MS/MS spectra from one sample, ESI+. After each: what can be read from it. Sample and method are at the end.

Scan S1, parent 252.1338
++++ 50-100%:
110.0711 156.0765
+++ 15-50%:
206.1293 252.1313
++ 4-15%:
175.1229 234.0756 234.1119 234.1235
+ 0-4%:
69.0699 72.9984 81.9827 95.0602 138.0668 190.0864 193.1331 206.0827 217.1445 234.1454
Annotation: C12H18N3O3+; most likely C12H17N3O3 as [M+H]+. No structure assigned. Likely class: Carboxylic acids and derivatives. Confidence 0.97. Retention time: 492 s.
Peak assignments: 110.0711 = C5H8N3+; 156.0765 = C6H10N3O2+ loss of C6H8O; 175.1229 = C11H15N2+ loss of CH3NO3; 206.1293 = C11H16N3O+ loss of CH2O2; 234.1235 = C12H16N3O2+ loss of H2O; 252.1313 = precursor
Candidates for C12H17N3O3 [M+H]+, with the chance of each: CCCC=CC(=O)NC(Cc1cnc[nH]1)C(=O)O (in silico): 0.17; other: 0.83

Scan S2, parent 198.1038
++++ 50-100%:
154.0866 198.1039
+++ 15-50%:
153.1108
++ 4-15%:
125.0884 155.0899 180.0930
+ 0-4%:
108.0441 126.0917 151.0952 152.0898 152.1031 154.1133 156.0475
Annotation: Unknown. Retention time: 492 s.

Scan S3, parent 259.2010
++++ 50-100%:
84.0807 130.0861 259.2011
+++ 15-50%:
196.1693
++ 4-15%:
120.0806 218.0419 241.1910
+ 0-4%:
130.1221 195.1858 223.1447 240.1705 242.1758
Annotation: C13H27N2O3+; most likely C13H26N2O3 as [M+H]+. No structure assigned. Confidence 0.97. Retention time: 494 s.
Peak assignments: 84.0807 = C5H10N+; 120.0806 = C8H10N+; 130.0861 = C6H12NO2+; 196.1693 = C12H22NO+ loss of CH5NO2; 241.1910 = C13H25N2O2+ loss of H2O; 259.2011 = precursor

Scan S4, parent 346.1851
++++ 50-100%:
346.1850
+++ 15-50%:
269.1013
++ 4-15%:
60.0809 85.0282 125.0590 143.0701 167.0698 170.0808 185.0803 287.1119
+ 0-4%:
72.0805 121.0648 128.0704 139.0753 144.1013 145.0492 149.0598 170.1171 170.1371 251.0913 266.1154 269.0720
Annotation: C16H28NO7+; most likely C16H27NO7 as [M+H]+. No structure assigned. Confidence 0.94. Retention time: 496 s.
Peak assignments: 60.0809 = C3H10N+; 72.0805 = C4H10N+; 85.0282 = C4H5O2+; 121.0648 = C8H9O+; 125.0590 = C7H9O2+; 128.0704 = C6H10NO2+; 139.0753 = C8H11O2+; 143.0701 = C7H11O3+; 144.1013 = C7H14NO2+; 145.0492 = C6H9O4+; 149.0598 = C9H9O2+; 167.0698 = C9H11O3+; 170.0808 = C8H12NO3+; 170.1171 = C9H16NO2+; 185.0803 = C9H13O4+; 251.0913 = C13H15O5+ loss of C3H13NO2; 269.1013 = C13H17O6+ loss of C3H11NO; 287.1119 = C13H19O7+ loss of C3H9N; 346.1850 = precursor

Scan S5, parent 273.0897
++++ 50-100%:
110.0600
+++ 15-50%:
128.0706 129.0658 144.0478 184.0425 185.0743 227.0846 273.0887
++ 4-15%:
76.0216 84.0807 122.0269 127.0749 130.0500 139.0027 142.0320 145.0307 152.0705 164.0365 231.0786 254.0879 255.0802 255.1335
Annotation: C11H17N2O4S+; most likely C11H16N2O4S as [M+H]+. No structure assigned. Likely class: Carboxylic acids and derivatives. Confidence 0.78. Retention time: 498 s.
Peak assignments: 76.0216 = C2H6NS+; 84.0807 = C5H10N+; 110.0600 = C6H8NO+; 122.0269 = C3H8NO2S+; 127.0749 = C7H11O2+; 128.0706 = C6H10NO2+; 129.0658 = C5H9N2O2+; 130.0500 = C5H8NO3+; 142.0320 = C6H8NOS+; 144.0478 = C6H10NOS+; 145.0307 = C6H9O2S+; 152.0705 = C8H10NO2+; 164.0365 = C5H10NO3S+; 184.0425 = C8H10NO2S+ loss of C3H7NO2; 185.0743 = C8H13N2OS+ loss of C3H4O3; 227.0846 = C10H15N2O2S+ loss of CH2O2; 231.0786 = C9H15N2O3S+ loss of C2H2O; 255.0802 = C11H15N2O3S+ loss of H2O; 273.0887 = precursor
Candidates for C11H16N2O4S [M+H]+, with the chance of each: C=CN1CC(SCC(NC(C)=O)C(=O)O)CC1=O (in silico): 0.05; CC(=O)NC(CSCc1c(C)noc1C)C(=O)O: 0.04; CC(=O)NC(CSCc1nc(C)c(C)o1)C(=O)O: 0.04; CC(=O)NC(CSC1CC(=O)C=C(N)C1)C(=O)O (in silico): 0.04; other: 0.83

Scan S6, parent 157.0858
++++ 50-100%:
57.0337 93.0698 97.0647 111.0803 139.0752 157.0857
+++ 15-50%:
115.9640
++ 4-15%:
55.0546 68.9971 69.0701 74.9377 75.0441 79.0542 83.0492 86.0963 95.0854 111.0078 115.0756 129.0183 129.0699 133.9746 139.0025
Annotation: The ion is C8H13O3+. Confidence 1.00. Retention time: 498 s.
Peak assignments: 55.0546 = C4H7+; 57.0337 = C3H5O+; 68.9971 = C3HO2+ loss of C5H12O; 69.0701 = C5H9+ loss of C3H4O3; 75.0441 = C3H7O2+ loss of C5H6O; 79.0542 = C6H7+ loss of C2H6O3; 83.0492 = C5H7O+ loss of C3H6O2; 93.0698 = C7H9+ loss of CH2O2 + H2O; 95.0854 = C7H11+ loss of CH2O3; 97.0647 = C6H9O+ loss of C2H4O2; 111.0803 = C7H11O+ loss of CH2O2; 115.0756 = C6H11O2+ loss of C2H2O; 139.0752 = C8H11O2+ loss of H2O; 157.0857 = precursor

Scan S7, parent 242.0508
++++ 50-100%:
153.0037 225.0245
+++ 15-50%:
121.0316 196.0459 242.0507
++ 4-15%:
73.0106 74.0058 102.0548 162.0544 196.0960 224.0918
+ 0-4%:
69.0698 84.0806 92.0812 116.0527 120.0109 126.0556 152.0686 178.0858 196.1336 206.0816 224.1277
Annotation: C7H16NO4S2+; most likely C7H15NO4S2 as [M+H]+. No structure assigned. Likely class: Carboxylic acids and derivatives. Confidence 0.98. Retention time: 499 s.
Peak assignments: 73.0106 = C3H5S+; 74.0058 = C2H4NS+; 102.0548 = C4H8NO2+; 121.0316 = C4H9O2S+; 153.0037 = C4H9O2S2+ loss of C3H7NO2; 196.0459 = C6H14NO2S2+ loss of CH2O2; 225.0245 = C7H13O4S2+ loss of NH3; 242.0507 = precursor
Candidates for C7H15NO4S2 [M+H]+, with the chance of each: 2-amino-3-(3-methylsulfonylpropylsulfanyl)propanoic acid, CS(=O)(=O)CCCSCC(N)C(=O)O (in silico): 0.13; other: 0.87

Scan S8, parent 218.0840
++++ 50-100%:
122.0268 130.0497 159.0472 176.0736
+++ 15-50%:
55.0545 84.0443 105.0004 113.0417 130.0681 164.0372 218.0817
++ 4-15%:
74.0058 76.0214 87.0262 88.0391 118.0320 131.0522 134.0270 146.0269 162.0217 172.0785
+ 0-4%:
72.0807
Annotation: C9H16NO3S+; most likely C9H15NO3S as [M+H]+. No structure assigned. Likely class: Carboxylic acids and derivatives. Confidence 0.85. Retention time: 499 s.
Peak assignments: 55.0545 = C4H7+; 74.0058 = C2H4NS+; 76.0214 = C2H6NS+; 84.0443 = C4H6NO+; 87.0262 = C4H7S+; 88.0391 = C3H6NO2+; 105.0004 = C3H5O2S+; 113.0417 = C6H9S+; 118.0320 = C4H8NOS+; 122.0268 = C3H8NO2S+ loss of C6H8O; 130.0497 = C5H8NO3+ loss of C4H8S; 130.0681 = C6H12NS+ loss of C3H4O3; 134.0270 = C4H8NO2S+ loss of C5H8O; 146.0269 = C5H8NO2S+ loss of C4H8O; 159.0472 = C7H11O2S+ loss of C2H5NO; 162.0217 = C5H8NO3S+ loss of C4H8; 164.0372 = C5H10NO3S+ loss of C4H6; 172.0785 = C8H14NOS+ loss of CH2O2; 176.0736 = C7H14NO2S+ loss of C2H2O; 218.0817 = precursor

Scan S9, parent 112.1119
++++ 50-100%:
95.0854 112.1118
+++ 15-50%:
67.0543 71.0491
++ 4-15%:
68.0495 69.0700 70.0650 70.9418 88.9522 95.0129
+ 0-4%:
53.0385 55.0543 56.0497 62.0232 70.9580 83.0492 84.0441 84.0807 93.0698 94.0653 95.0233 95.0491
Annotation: The ion is C7H14N+. Confidence 1.00. Retention time: 502 s.
Peak assignments: 67.0543 = C5H7+ loss of C2H7N; 68.0495 = C4H6N+ loss of C3H8; 69.0700 = C5H9+ loss of C2H5N; 70.0650 = C4H8N+ loss of C3H6; 95.0854 = C7H11+ loss of NH3; 112.1118 = precursor

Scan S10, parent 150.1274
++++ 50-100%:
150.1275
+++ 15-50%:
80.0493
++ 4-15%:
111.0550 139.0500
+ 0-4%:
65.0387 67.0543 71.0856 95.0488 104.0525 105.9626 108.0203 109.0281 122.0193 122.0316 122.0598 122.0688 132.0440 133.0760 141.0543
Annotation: The ion is C10H16N+. Confidence 0.98. Retention time: 502 s.
Peak assignments: 71.0856 = C5H11+ loss of C5H5N; 80.0493 = C5H6N+ loss of C5H10; 150.1275 = precursor

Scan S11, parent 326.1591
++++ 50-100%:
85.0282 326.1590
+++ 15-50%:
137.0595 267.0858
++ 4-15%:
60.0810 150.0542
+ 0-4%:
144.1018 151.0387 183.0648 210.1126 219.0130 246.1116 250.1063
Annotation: The ion is C16H24NO6+. Confidence 1.00. Retention time: 503 s.
Peak assignments: 60.0810 = C3H10N+; 85.0282 = C4H5O2+; 137.0595 = C8H9O2+; 144.1018 = C7H14NO2+; 150.0542 = C8H8NO2+; 267.0858 = C13H15O6+ loss of C3H9N; 326.1590 = precursor

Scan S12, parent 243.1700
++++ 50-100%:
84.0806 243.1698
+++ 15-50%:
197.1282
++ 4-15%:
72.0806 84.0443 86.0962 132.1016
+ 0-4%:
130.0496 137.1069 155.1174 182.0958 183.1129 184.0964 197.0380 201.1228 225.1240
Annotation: The ion is C12H23N2O3+. Likely class: Carboxylic acids and derivatives. Confidence 0.99. Retention time: 504 s.
Peak assignments: 72.0806 = C4H10N+; 84.0443 = C4H6NO+; 84.0806 = C5H10N+; 86.0962 = C5H12N+; 132.1016 = C6H14NO2+; 197.1282 = C10H17N2O2+ loss of C2H6O; 243.1698 = precursor

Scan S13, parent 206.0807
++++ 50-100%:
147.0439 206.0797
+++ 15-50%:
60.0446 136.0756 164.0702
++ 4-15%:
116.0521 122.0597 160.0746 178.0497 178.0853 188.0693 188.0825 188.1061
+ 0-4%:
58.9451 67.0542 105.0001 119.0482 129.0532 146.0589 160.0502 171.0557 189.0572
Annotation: The ion is C11H12NO3+. Confidence 1.00. Retention time: 507 s.
Peak assignments: 60.0446 = C2H6NO+; 122.0597 = C7H8NO+ loss of C4H4O2; 136.0756 = C8H10NO+ loss of C3H2O2; 147.0439 = C9H7O2+ loss of C2H5NO; 160.0746 = C10H10NO+ loss of CH2O2; 164.0702 = C9H10NO2+ loss of C2H2O; 178.0497 = C9H8NO3+ loss of C2H4; 178.0853 = C10H12NO2+ loss of CO; 206.0797 = precursor

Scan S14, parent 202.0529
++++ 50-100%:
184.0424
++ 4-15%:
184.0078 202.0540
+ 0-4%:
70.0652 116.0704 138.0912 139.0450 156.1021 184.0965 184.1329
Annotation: Best ion formula, uncertain: C8H12NO3S+. Confidence 0.87. Retention time: 507 s.
Peak assignments: 184.0424 = C8H10NO2S+ loss of H2O; 202.0540 = precursor

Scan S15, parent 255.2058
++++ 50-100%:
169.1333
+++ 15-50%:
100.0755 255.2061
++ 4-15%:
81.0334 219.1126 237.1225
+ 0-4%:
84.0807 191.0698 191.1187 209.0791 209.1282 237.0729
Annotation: The ion is C14H27N2O2+. Confidence 0.93. Retention time: 507 s.
Peak assignments: 81.0334 = C5H5O+; 100.0755 = C5H10NO+; 169.1333 = C9H17N2O+ loss of C5H10O; 255.2061 = precursor

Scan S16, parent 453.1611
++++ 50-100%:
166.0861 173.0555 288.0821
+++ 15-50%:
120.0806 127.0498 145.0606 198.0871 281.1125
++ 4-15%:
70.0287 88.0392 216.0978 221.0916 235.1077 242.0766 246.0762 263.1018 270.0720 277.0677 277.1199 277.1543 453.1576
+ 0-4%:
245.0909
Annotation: C19H25N4O9+; most likely C19H24N4O9 as [M+H]+. No structure assigned. Confidence 0.97. Retention time: 508 s.
Peak assignments: 70.0287 = C3H4NO+; 88.0392 = C3H6NO2+; 120.0806 = C8H10N+; 127.0498 = C5H7N2O2+; 145.0606 = C5H9N2O3+; 166.0861 = C9H12NO2+; 173.0555 = C6H9N2O4+; 198.0871 = C8H12N3O3+; 216.0978 = C8H14N3O4+; 221.0916 = C11H13N2O3+; 235.1077 = C12H15N2O3+; 242.0766 = C9H12N3O5+; 246.0762 = C13H12NO4+; 263.1018 = C13H15N2O4+; 270.0720 = C10H12N3O6+; 277.1543 = C15H21N2O3+; 281.1125 = C13H17N2O5+; 288.0821 = C10H14N3O7+; 453.1576 = precursor
Candidates for C19H24N4O9 [M+H]+, with the chance of each: NCC(=O)NC(CC(=O)O)C(=O)NC(CC(=O)O)C(=O)NC(Cc1ccccc1)C(=O)O (in silico): 0.07; NC(CC(=O)O)C(=O)NCC(=O)NC(CC(=O)O)C(=O)NC(Cc1ccccc1)C(=O)O (in silico): 0.04; other: 0.89

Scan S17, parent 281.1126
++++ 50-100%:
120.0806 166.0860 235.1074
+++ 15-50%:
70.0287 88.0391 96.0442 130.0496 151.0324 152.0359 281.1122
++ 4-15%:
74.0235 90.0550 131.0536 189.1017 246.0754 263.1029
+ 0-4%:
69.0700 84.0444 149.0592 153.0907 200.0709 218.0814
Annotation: The ion is C13H17N2O5+. Confidence 1.00. Co-elutes with S16, which gives this ion as a fragment: possibly formed in the source. Retention time: 509 s.
Peak assignments: 70.0287 = C3H4NO+; 74.0235 = C2H4NO2+; 88.0391 = C3H6NO2+; 90.0550 = C3H8NO2+; 96.0442 = C5H6NO+; 120.0806 = C8H10N+; 130.0496 = C5H8NO3+; 166.0860 = C9H12NO2+; 189.1017 = C11H13N2O+ loss of C2H4O4; 235.1074 = C12H15N2O3+ loss of CH2O2; 246.0754 = C13H12NO4+ loss of H2O + NH3; 263.1029 = C13H15N2O4+ loss of H2O; 281.1122 = precursor

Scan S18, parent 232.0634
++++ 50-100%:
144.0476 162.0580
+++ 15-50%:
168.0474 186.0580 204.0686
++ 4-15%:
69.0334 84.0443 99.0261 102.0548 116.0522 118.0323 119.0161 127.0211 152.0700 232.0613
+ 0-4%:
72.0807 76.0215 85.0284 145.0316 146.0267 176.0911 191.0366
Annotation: The ion is C9H14NO4S+. Confidence 1.00. Retention time: 509 s.
Peak assignments: 69.0334 = C4H5O+; 84.0443 = C4H6NO+; 99.0261 = C5H7S+; 102.0548 = C4H8NO2+; 116.0522 = C5H10NS+; 118.0323 = C4H8NOS+; 119.0161 = C4H7O2S+; 127.0211 = C6H7OS+; 144.0476 = C6H10NOS+ loss of C3H4O3; 152.0700 = C8H10NO2+ loss of CH4O2S; 162.0580 = C6H12NO2S+ loss of C3H2O2; 168.0474 = C8H10NOS+ loss of CH2O2 + H2O; 186.0580 = C8H12NO2S+ loss of CH2O2; 204.0686 = C8H14NO3S+ loss of CO; 232.0613 = precursor

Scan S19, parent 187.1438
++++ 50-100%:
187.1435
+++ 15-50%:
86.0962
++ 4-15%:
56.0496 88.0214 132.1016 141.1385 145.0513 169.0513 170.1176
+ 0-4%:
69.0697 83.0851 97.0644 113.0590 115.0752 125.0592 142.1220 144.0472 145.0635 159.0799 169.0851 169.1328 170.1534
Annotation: C9H19N2O2+; most likely C9H18N2O2 as [M+H]+. No structure assigned. Likely class: Carboxylic acids and derivatives. Confidence 0.85. Retention time: 510 s.
Peak assignments: 56.0496 = C3H6N+; 69.0697 = C5H9+; 83.0851 = C6H11+; 86.0962 = C5H12N+; 97.0644 = C6H9O+ loss of C3H10N2O; 115.0752 = C6H11O2+ loss of C3H8N2; 132.1016 = C6H14NO2+ loss of C3H5N; 141.1385 = C8H17N2+ loss of CH2O2; 169.1328 = C9H17N2O+ loss of H2O; 170.1176 = C9H16NO2+ loss of NH3; 187.1435 = precursor

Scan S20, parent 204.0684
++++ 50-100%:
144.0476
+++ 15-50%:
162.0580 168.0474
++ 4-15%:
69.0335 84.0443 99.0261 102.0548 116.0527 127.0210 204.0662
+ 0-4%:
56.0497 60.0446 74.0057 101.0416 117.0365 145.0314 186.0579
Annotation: The ion is C8H14NO3S+. Confidence 1.00. Retention time: 510 s.
Peak assignments: 69.0335 = C4H5O+; 84.0443 = C4H6NO+; 99.0261 = C5H7S+; 102.0548 = C4H8NO2+; 116.0527 = C5H10NS+ loss of C3H4O3; 127.0210 = C6H7OS+ loss of C2H7NO2; 144.0476 = C6H10NOS+ loss of C2H4O2; 162.0580 = C6H12NO2S+ loss of C2H2O; 168.0474 = C8H10NOS+ loss of 2 H2O; 204.0662 = precursor

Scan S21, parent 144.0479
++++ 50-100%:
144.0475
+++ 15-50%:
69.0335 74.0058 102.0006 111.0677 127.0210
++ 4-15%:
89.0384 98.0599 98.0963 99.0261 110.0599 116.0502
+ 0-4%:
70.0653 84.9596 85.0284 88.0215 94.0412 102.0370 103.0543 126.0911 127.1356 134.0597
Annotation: The ion is C6H10NOS+. Possibly formed in the source. Confidence 0.96. Retention time: 510 s.
Peak assignments: 69.0335 = C4H5O+ loss of C2H5NS; 70.0653 = C4H8N+ loss of C2H2OS; 74.0058 = C2H4NS+ loss of C4H6O; 88.0215 = C3H6NS+ loss of C3H4O; 98.0599 = C5H8NO+ loss of CH2S; 99.0261 = C5H7S+ loss of CH3NO; 102.0006 = C3H4NOS+ loss of C3H6; 110.0599 = C6H8NO+ loss of H2S; 127.0210 = C6H7OS+ loss of NH3; 144.0475 = precursor

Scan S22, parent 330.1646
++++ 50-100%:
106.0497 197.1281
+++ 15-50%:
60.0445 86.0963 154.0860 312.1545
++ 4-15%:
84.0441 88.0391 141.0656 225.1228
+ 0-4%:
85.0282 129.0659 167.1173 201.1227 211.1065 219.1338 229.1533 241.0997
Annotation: The ion is C14H24N3O6+. Confidence 1.00. Retention time: 510 s.
Peak assignments: 60.0445 = C2H6NO+; 84.0441 = C4H6NO+; 86.0963 = C5H12N+; 88.0391 = C3H6NO2+; 106.0497 = C3H8NO3+; 141.0656 = C6H9N2O2+; 154.0860 = C8H12NO2+; 197.1281 = C10H17N2O2+; 225.1228 = C11H17N2O3+; 312.1545 = C14H22N3O5+ loss of H2O
Candidates, with the chance of each: Glu-Leu-Ser, CC(C)CC(NC(=O)C(N)CCC(=O)O)C(=O)NC(CO)C(=O)O as [M+H-H2O]+: 0.12; CC(C)CC(NC(=O)C1CCC(=O)N1)C(=O)NC(CO)C(=O)O as [M+H]+ (in silico): 0.07; Glu-Ile-Ser, CCC(C)C(NC(=O)C(N)CCC(=O)O)C(=O)NC(CO)C(=O)O as [M+H-H2O]+: 0.04; other: 0.77

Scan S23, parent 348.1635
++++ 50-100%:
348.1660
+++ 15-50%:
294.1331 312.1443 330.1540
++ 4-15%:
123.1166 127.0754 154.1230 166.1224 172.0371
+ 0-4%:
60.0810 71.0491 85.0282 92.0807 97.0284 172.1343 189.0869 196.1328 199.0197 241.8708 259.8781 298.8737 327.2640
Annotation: The ion is C15H26NO8+. Confidence 0.99. Retention time: 511 s.
Peak assignments: 60.0810 = C3H10N+; 71.0491 = C4H7O+; 85.0282 = C4H5O2+; 97.0284 = C5H5O2+; 123.1166 = C9H15+; 127.0754 = C7H11O2+; 154.1230 = C9H16NO+; 166.1224 = C10H16NO+; 172.0371 = C7H8O5+•; 196.1328 = C11H18NO2+; 294.1331 = C15H20NO5+ loss of 3 H2O; 312.1443 = C15H22NO6+ loss of 2 H2O; 330.1540 = C15H24NO7+ loss of H2O; 348.1660 = precursor
Candidates for C15H25NO8 [M+H]+, with the chance of each: O=C(O)CC1(CNC(=O)C2OC(O)C(O)C(O)C2O)CCCCC1 (in silico): 0.16; other: 0.84

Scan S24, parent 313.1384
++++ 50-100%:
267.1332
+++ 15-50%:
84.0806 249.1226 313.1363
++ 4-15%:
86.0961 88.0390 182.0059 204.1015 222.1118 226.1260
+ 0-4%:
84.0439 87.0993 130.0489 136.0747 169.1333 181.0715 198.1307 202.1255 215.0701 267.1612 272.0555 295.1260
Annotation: Best ion formula, uncertain: C14H21N2O6+. Confidence 0.58. Retention time: 512 s.
Peak assignments: 84.0806 = C5H10N+; 86.0961 = C5H12N+; 88.0390 = C3H6NO2+; 204.1015 = C12H14NO2+; 222.1118 = C12H16NO3+ loss of C2H5NO3; 249.1226 = C13H17N2O3+ loss of CH2O2 + H2O; 267.1332 = C13H19N2O4+ loss of CH2O2; 313.1363 = precursor
Candidates for C14H17NO6 [M+NH4]+, with the chance of each: 2-[[(1R)-1-carboxy-2-phenylethyl]amino]pentanedioic acid, O=C(O)CCC(NC(Cc1ccccc1)C(=O)O)C(=O)O: 0.12; other: 0.88

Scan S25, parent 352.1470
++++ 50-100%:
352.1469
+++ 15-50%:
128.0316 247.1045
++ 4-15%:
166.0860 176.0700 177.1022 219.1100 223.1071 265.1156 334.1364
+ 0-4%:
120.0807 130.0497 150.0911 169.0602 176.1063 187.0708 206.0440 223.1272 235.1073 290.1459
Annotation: C14H23N3NaO6+; most likely C14H23N3O6 as [M+Na]+. No structure assigned. Confidence 0.93. Retention time: 513 s.
Peak assignments: 120.0807 = C8H10N+; 128.0316 = C3H7NNaO3+; 130.0497 = C5H8NO3+; 166.0860 = C9H12NO2+; 176.0700 = C10H10NO2+; 177.1022 = C10H13N2O+; 187.0708 = C7H11N2O4+; 219.1100 = C10H16N2NaO2+; 223.1071 = C11H15N2O3+; 235.1073 = C12H15N2O3+; 247.1045 = C11H16N2NaO3+; 265.1156 = C11H18N2NaO4+ loss of C3H5NO2; 290.1459 = C13H21N3NaO3+ loss of CH2O3; 334.1364 = C14H21N3NaO5+ loss of H2O; 352.1469 = precursor

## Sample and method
Species: Homo sapiens
Treatment: smokers
Material: urine
Method: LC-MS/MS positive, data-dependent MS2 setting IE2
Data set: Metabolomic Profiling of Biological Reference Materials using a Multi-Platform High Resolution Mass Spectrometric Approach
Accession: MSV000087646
